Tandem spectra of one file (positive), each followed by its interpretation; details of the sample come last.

{"SpectrumId": "F1", "Charge": "1+", "ParentMz": 397.2699, "mz": [98.097, 152.144, 182.154, 244.206, 261.233, 262.217, 279.243, 297.254, 361.248, 362.168, 379.259, 380.179, 397.270], "rel": [4, 2, 6, 4, 2, 3, 65, 37, 2, 2, 14, 1, 100], "ann": ["C6H12N+", "", "C11H20NO+", "C17H26N+", "", "C17H28NO+", "C17H31N2O+", "C17H33N2O2+", "", "", "C21H35N2O4+ (H2O lost)", "", "precursor"]}
Result: Ion C21H37N2O5+, likely [M+H]+ of C21H36N2O5; structure open. Confidence 0.86. Retention time: 5.8 min.

{"SpectrumId": "F2", "Charge": "1+", "ParentMz": 151.0754, "mz": [79.054, 81.070, 91.054, 93.070, 95.049, 95.086, 105.070, 107.086, 109.065, 123.081, 128.019, 133.065, 133.101, 151.076], "rel": [6, 5, 4, 3, 3, 15, 32, 4, 3, 100, 4, 5, 2, 13], "ann": ["C6H7+ (C3H4O2 lost)", "C6H9+ (C3H2O2 lost)", "", "", "", "C7H11+ (C2O2 lost)", "C8H9+ (CH2O2 lost)", "", "", "C8H11O+ (CO lost)", "", "C9H9O+ (H2O lost)", "", "precursor"]}
Result: The ion is C9H11O2+. Confidence 1.00. Retention time: 5.8 min.

{"SpectrumId": "F3", "Charge": "1+", "ParentMz": 232.1546, "mz": [95.086, 97.065, 101.096, 113.096, 122.105, 129.091, 151.112, 155.107, 157.086, 165.091, 179.107, 182.126, 197.117, 215.128], "rel": [7, 18, 20, 7, 9, 100, 11, 52, 19, 13, 10, 8, 20, 37], "ann": ["C7H11+", "C6H9O+", "C6H13O+", "C7H13O+", "", "C7H13O2+", "C10H15O+ (CH7NO3 lost)", "C9H15O2+ (C2H7NO2 lost)", "C8H13O3+ (C3H9NO lost)", "C10H13O2+ (CH9NO2 lost)", "C11H15O2+ (2 H2O + NH3 lost)", "", "C11H17O3+ (H2O + NH3 lost)", "C11H19O4+ (NH3 lost)"]}
Result: The ion is C11H22NO4+. Confidence 1.00. Retention time: 5.8 min.

{"SpectrumId": "F4", "Charge": "1+", "ParentMz": 213.1487, "mz": [93.070, 97.065, 107.086, 111.044, 119.086, 121.101, 123.080, 135.081, 135.117, 139.112, 145.101, 149.096, 163.112, 181.122], "rel": [28, 24, 26, 28, 41, 100, 31, 22, 34, 37, 34, 34, 43, 27], "ann": ["C7H9+", "C6H9O+", "C8H11+", "C6H7O2+", "C9H11+ (C3H10O3 lost)", "C9H13+ (C3H8O3 lost)", "C8H11O+ (C4H10O2 lost)", "C9H11O+ (C3H10O2 lost)", "C10H15+ (C2H6O3 lost)", "C9H15O+ (C3H6O2 lost)", "C11H13+ (CH8O3 lost)", "C10H13O+ (C2H8O2 lost)", "C11H15O+ (CH6O2 lost)", "C11H17O2+ (CH4O lost)"]}
Result: The ion is C12H21O3+. Confidence 1.00. Retention time: 5.8 min.

{"SpectrumId": "F5", "Charge": "1+", "ParentMz": 262.1650, "mz": [85.065, 109.101, 111.044, 111.080, 135.117, 145.101, 153.127, 163.112, 173.096, 181.122, 191.107, 209.117, 227.128, 244.097], "rel": [7, 9, 24, 5, 6, 6, 11, 34, 8, 44, 66, 34, 100, 10], "ann": ["C5H9O+", "C8H13+", "C6H7O2+", "C7H11O+", "C10H15+", "C11H13+", "C10H17O+", "C11H15O+ (CH9NO4 lost)", "C12H13O+ (H11NO4 lost)", "C11H17O2+ (CH7NO3 lost)", "C12H15O2+ (H9NO3 lost)", "C12H17O3+ (2 H2O + NH3 lost)", "C12H19O4+ (H2O + NH3 lost)", ""]}
Result: Ion C12H24NO5+, likely [M+NH4]+ of C12H20O5; structure open. Confidence 0.98. Retention time: 5.7 min.
Structure candidates for C12H20O5 [M+NH4]+, most likely first: 30% 4-Oxododecanedioic acid, O=C(O)CCCCCCCC(=O)CCC(=O)O; 4% 6-Oxododecanedioic acid, O=C(O)CCCCCC(=O)CCCCC(=O)O; 66% not listed

{"SpectrumId": "F6", "Charge": "1+", "ParentMz": 368.1706, "mz": [259.133, 277.144, 287.128, 287.164, 291.123, 305.139, 305.174, 315.123, 315.159, 333.133, 333.170, 351.144, 351.181, 368.171], "rel": [24, 18, 35, 22, 15, 60, 16, 23, 31, 67, 56, 100, 34, 23], "ann": ["C16H19O3+", "C16H21O4+ (C2H5NO3 lost)", "C17H19O4+ (CH7NO3 lost)", "", "C16H19O5+ (C2H7NO2 lost)", "C17H21O5+ (CH5NO2 lost)", "", "C18H19O5+ (2 H2O + NH3 lost)", "", "C18H21O6+ (H2O + NH3 lost)", "", "C18H23O7+ (NH3 lost)", "", "precursor"]}
Result: Ion C18H26NO7+, likely [M+NH4]+ of C18H22O7; structure open. Confidence 0.95. Retention time: 5.8 min.

{"SpectrumId": "F7", "Charge": "1+", "ParentMz": 319.1655, "mz": [122.060, 124.076, 136.076, 150.055, 152.071, 157.101, 164.071, 184.097, 196.097, 255.138, 266.147, 273.150, 287.139, 301.145], "rel": [4, 4, 55, 6, 30, 3, 100, 6, 23, 3, 8, 4, 9, 6], "ann": ["", "C7H10NO+", "C8H10NO+", "C8H8NO2+", "C8H10NO2+", "", "C9H10NO2+", "C9H14NO3+", "C10H14NO3+", "", "", "", "C16H19N2O3+ (CH4O lost)", ""]}
Result: Ion C17H23N2O4+, likely [M+H]+ of C17H22N2O4; structure open. Confidence 0.91. Retention time: 5.8 min.

{"SpectrumId": "F8", "Charge": "1+", "ParentMz": 304.1756, "mz": [145.101, 163.112, 173.096, 177.091, 191.107, 195.102, 205.123, 209.117, 219.102, 223.133, 237.112, 251.128, 255.123, 269.139], "rel": [8, 14, 20, 36, 72, 28, 14, 22, 55, 16, 66, 100, 9, 19], "ann": ["C11H13+", "C11H15O+", "C12H13O+", "C11H13O2+", "C12H15O2+", "C11H15O3+", "C13H17O2+ (CH9NO4 lost)", "C12H17O3+ (C2H9NO3 lost)", "C13H15O3+ (CH11NO3 lost)", "C13H19O3+ (CH7NO3 lost)", "C13H17O4+ (CH9NO2 lost)", "C14H19O4+ (2 H2O + NH3 lost)", "C13H19O5+ (CH7NO lost)", "C14H21O5+ (H2O + NH3 lost)"]}
Result: The ion is C14H26NO6+. Confidence 1.00. Retention time: 5.7 min.

{"SpectrumId": "F9", "Charge": "1+", "ParentMz": 231.1593, "mz": [79.054, 81.070, 93.070, 97.065, 105.070, 119.086, 121.101, 123.080, 135.117, 139.112, 145.101, 163.112, 181.122, 213.149], "rel": [7, 10, 13, 21, 8, 45, 100, 26, 26, 34, 38, 64, 75, 15], "ann": ["C6H7+", "C6H9+", "C7H9+", "C6H9O+", "C8H9+", "C9H11+", "C9H13+", "C8H11O+", "C10H15+ (C2H8O4 lost)", "C9H15O+ (C3H8O3 lost)", "C11H13+ (CH10O4 lost)", "C11H15O+ (CH8O3 lost)", "C11H17O2+ (CH6O2 lost)", "C12H21O3+ (H2O lost)"]}
Result: Ion C12H23O4+, likely [M+H]+ of C12H22O4; structure open. Confidence 0.95. Retention time: 5.8 min.

{"SpectrumId": "F10", "Charge": "1+", "ParentMz": 288.1805, "mz": [123.080, 141.091, 147.117, 151.076, 171.117, 173.133, 189.127, 197.117, 207.138, 211.133, 217.123, 235.133, 253.144, 271.154], "rel": [16, 7, 23, 11, 16, 8, 31, 9, 83, 12, 37, 61, 100, 14], "ann": ["C8H11O+", "C8H13O2+", "C11H15+", "C9H11O2+", "C13H15+", "C13H17+", "C13H17O+ (CH9NO4 lost)", "C11H17O3+ (C3H9NO2 lost)", "C13H19O2+ (CH7NO3 lost)", "C12H19O3+ (C2H7NO2 lost)", "C14H17O2+ (H9NO3 lost)", "C14H19O3+ (2 H2O + NH3 lost)", "C14H21O4+ (H2O + NH3 lost)", "C14H23O5+ (NH3 lost)"]}
Result: Ion C14H26NO5+, likely [M+NH4]+ of C14H22O5; structure open. Confidence 0.97. Retention time: 5.7 min.

{"SpectrumId": "F11", "Charge": "1+", "ParentMz": 246.1701, "mz": [111.044, 112.048, 147.117, 151.075, 164.115, 165.128, 182.126, 183.102, 192.110, 193.123, 211.133, 214.123, 228.132, 228.233], "rel": [37, 30, 39, 28, 64, 43, 80, 39, 95, 65, 100, 41, 66, 35], "ann": ["C6H7O2+", "", "C11H15+ (CH9NO4 lost)", "C9H11O2+ (C3H13NO2 lost)", "", "C11H17O+ (CH7NO3 lost)", "", "C10H15O3+ (C2H9NO lost)", "", "C12H17O2+ (2 H2O + NH3 lost)", "C12H19O3+ (H2O + NH3 lost)", "", "", ""]}
Result: The ion is C12H24NO4+. Confidence 0.97. Retention time: 5.7 min.

{"SpectrumId": "F12", "Charge": "1+", "ParentMz": 197.1174, "mz": [83.049, 105.070, 111.044, 113.060, 119.086, 123.081, 123.117, 133.101, 137.096, 151.112, 165.091, 169.122, 179.107, 197.117], "rel": [16, 18, 25, 32, 19, 35, 14, 17, 67, 100, 37, 31, 76, 18], "ann": ["C5H7O+", "C8H9+ (C3H8O3 lost)", "C6H7O2+ (C5H10O lost)", "C6H9O2+ (C5H8O lost)", "C9H11+ (C2H6O3 lost)", "C8H11O+ (C3H6O2 lost)", "C9H15+ (C2H2O3 lost)", "C10H13+ (CH2O2 + H2O lost)", "C9H13O+ (C2H4O2 lost)", "C10H15O+ (CH2O2 lost)", "C10H13O2+ (CH4O lost)", "C10H17O2+ (CO lost)", "C11H15O2+ (H2O lost)", "precursor"]}
Result: The ion is C11H17O3+. Confidence 1.00. Retention time: 5.8 min.

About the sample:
Source given for the study: Ocean Environmental Samples
Mass spectrometer: Q Exactive
Study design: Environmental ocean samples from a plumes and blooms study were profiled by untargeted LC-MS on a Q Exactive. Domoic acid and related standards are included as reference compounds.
Run details: method: Q Exactive LC-MS
Project: 220420 PlumesBlooms EnvMetabOrbi
Tags: Ocean
Accession: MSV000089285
